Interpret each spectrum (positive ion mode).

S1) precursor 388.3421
88.0754 = 4 [C4H10NO+], 88.1140 = 4, 101.0578 = 4, 111.0803 = 4 [C7H11O+], 114.0919 = 13 [C6H12NO+], 132.1018 = 34 [C6H14NO2+], 132.1571 = 4, 150.1086 = 8, 155.1429 = 4 [C10H19O+], 157.0962 = 4, 197.1335 = 5, 224.1527 = 4, 255.2314 = 26 [C16H31O2+ loss of C6H15NO2], 256.2380 = 10, 269.2465 = 100 [C17H33O2+ loss of C5H13NO2], 270.2503 = 14, 271.2589 = 4, 283.2643 = 74 [C18H35O2+ loss of C4H11NO2], 284.2673 = 10, 291.1837 = 4, 386.2587 = 4, 388.3455 = 8 [C22H46NO4+ precursor]
Annotation: C22H46NO4+; most likely C22H45NO4 as [M+H]+. No structure assigned. Class: Fatty Acyls. Eluted at 6.1 min.
Structure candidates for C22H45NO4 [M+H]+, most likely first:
0.43 2-[bis(2-hydroxyethyl)amino]ethyl hexadecanoate, CCCCCCCCCCCCCCCC(=O)OCCN(CCO)CCO
0.57 other

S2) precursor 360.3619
91.0538 = 83 [C7H7+], 93.0707 = 7 [C7H9+], 103.0534 = 7 [C8H7+], 105.0688 = 7, 109.1025 = 7, 117.0699 = 10 [C9H9+], 119.0860 = 63 [C9H11+], 120.0914 = 9, 127.1141 = 25, 135.0806 = 7, 137.0784 = 7, 145.1228 = 9, 153.0694 = 11, 201.1470 = 48, 205.1572 = 7, 232.0880 = 7, 240.2703 = 30, 242.2858 = 13 [C16H36N+ loss of C9H10], 268.3004 = 100 [C18H38N+ loss of C7H8], 269.3015 = 15, 303.2061 = 8, 360.3622 = 54 [C25H46N+ precursor]
Annotation: Composition C25H46N+; not identified further. Class: Benzene and substituted derivatives. Eluted at 6.9 min.

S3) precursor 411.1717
91.0535 = 1, 95.0868 = 2, 117.0673 = 2, 152.0601 = 3, 153.0690 = 6 [C12H9+], 154.0732 = 3, 215.0302 = 1, 223.0089 = 1, 228.0939 = 2, 229.1001 = 3, 233.0349 = 7 [C12H10O3P+ loss of C12H18O], 234.0396 = 1, 251.0474 = 4 [C12H12O4P+ loss of C12H16], 309.2807 = 1, 311.2960 = 4, 327.0781 = 100 [C18H16O4P+ loss of C6H12], 328.0830 = 21, 329.0872 = 3, 369.1260 = 22 [C21H22O4P+ loss of C3H6], 370.1270 = 4, 371.1299 = 2, 411.1700 = 2 [C24H28O4P+ precursor]
Annotation: Composition C24H28O4P+; not identified further. Class: Organic phosphoric acids and derivatives. Eluted at 7.2 min.

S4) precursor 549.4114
81.0706 = 6 [C6H9+], 95.0833 = 8, 109.1009 = 4 [C8H13+], 110.1066 = 6, 127.1143 = 6, 137.1324 = 5 [C10H17+], 153.1253 = 3 [C8H18NaO+], 155.1436 = 13 [C10H19O+], 156.1473 = 3, 263.1627 = 33, 264.1645 = 8, 355.2823 = 61, 356.2916 = 11, 357.2954 = 4, 377.2656 = 27 [C21H38NaO4+ loss of C10H20O2], 378.2657 = 6, 383.3148 = 24, 384.3186 = 10, 405.3000 = 9 [C23H42NaO4+ loss of C8H16O2], 547.3828 = 9, 547.4287 = 12, 549.4099 = 100 [C31H58NaO6+ precursor]
Annotation: Ion formula probably C31H58NaO6+. Eluted at 9.5 min.

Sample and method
Source: Homo sapiens
Instrument: maXis
Treatment: immunosuppressant therapy after organ transplant
Method: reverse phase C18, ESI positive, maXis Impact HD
Clinical group: transplant recipients, chronic illness
Time: clinic visit
Side: Left
Extract: methanol 100%
Material: hand skin swab
Project: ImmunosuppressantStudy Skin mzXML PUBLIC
